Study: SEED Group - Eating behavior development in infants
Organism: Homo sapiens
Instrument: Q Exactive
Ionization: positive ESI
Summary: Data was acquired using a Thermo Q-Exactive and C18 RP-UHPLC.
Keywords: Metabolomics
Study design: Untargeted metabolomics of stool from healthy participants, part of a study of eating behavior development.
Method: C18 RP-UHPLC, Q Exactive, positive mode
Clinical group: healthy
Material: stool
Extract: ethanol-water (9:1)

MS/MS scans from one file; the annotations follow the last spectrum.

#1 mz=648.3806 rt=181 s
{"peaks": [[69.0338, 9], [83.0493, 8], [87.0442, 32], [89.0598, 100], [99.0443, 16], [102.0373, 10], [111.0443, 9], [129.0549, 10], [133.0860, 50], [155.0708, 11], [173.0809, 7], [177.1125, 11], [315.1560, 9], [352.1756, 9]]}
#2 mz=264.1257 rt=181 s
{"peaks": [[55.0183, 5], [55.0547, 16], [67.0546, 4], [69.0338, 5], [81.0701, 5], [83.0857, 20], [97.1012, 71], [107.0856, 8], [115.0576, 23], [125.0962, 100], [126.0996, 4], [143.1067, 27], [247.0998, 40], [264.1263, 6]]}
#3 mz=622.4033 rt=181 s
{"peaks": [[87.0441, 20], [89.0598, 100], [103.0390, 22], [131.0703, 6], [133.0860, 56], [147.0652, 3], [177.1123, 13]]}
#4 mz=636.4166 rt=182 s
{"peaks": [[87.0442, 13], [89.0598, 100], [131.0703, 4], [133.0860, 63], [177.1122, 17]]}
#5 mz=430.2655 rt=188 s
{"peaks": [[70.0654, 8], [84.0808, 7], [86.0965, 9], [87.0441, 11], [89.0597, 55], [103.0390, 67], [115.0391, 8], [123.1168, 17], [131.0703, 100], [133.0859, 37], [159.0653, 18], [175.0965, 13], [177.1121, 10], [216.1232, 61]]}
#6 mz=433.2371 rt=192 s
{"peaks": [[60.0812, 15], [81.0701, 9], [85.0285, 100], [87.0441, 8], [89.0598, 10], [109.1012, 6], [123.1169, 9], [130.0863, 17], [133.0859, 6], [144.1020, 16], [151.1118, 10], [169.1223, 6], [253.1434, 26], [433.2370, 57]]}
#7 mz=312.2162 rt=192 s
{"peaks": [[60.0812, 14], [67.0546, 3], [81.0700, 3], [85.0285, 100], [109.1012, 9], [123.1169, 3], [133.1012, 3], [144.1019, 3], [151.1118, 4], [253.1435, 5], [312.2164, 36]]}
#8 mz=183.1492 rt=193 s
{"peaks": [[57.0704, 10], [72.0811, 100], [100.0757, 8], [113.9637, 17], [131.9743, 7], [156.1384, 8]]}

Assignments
1 (648.3806): Likely formula C28H54O15 ([M+NH4]+, ion C28H58NO15+). (p = 0.93).
Ranked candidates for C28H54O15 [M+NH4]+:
OCCOCCOCCOCCOCCOCCOC1COC2C(OCCOCCOCCOCCOCCO)COC12 (in silico): 0.14
not listed: 0.86
2 (264.1257): Composition C11H22NO4S+; not identified further. Class: Carboxylic acids and derivatives. (p = 1.00)
3 (622.4033): Likely formula C27H56O14 ([M+NH4]+, ion C27H60NO14+).
Ranked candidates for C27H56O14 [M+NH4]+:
COCCOCCOCCOCCOCCOCCOCCOCCOCCOCCOCCOCCOCCO: 0.30
CC(O)COCCOCCOCCOCCOCCOCCOCCOCCOCCOCCOCCOCCO (in silico): 0.04
not listed: 0.66
4 (636.4166): Likely formula C28H58O14 ([M+NH4]+, ion C28H62NO14+).
Ranked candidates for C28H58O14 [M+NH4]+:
CCOCCOCCOCCOCCOCCOCCOCCOCCOCCOCCOCCOCCOCCO: 0.19
OCCOCCOCCOCCOCCOCCOCCCCOCCOCCOCCOCCOCCOCCO (in silico): 0.13
not listed: 0.68
5 (430.2655): Composition C18H40NO10+; not identified further.
6 (433.2371): Likely formula C20H36N2O6S ([M+H]+, ion C20H37N2O6S+).
Ranked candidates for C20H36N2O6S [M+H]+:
CCCCCC=CC(CC(=O)OC(CC(=O)[O-])C[N+](C)(C)C)SCC(N)C(=O)O (in silico): 0.14
CCCCCC=CC(CC(=O)OC(CCC(=O)[O-])[N+](C)(C)C)SCC(N)C(=O)O (in silico): 0.03
not listed: 0.83
7 (312.2162): [M+H]+ of CAR 10:2, C17H29NO4 (rule-based lipid annotation).
8 (183.1492): Likely formula C10H18N2O ([M+H]+, ion C10H19N2O+). (p = 0.97)
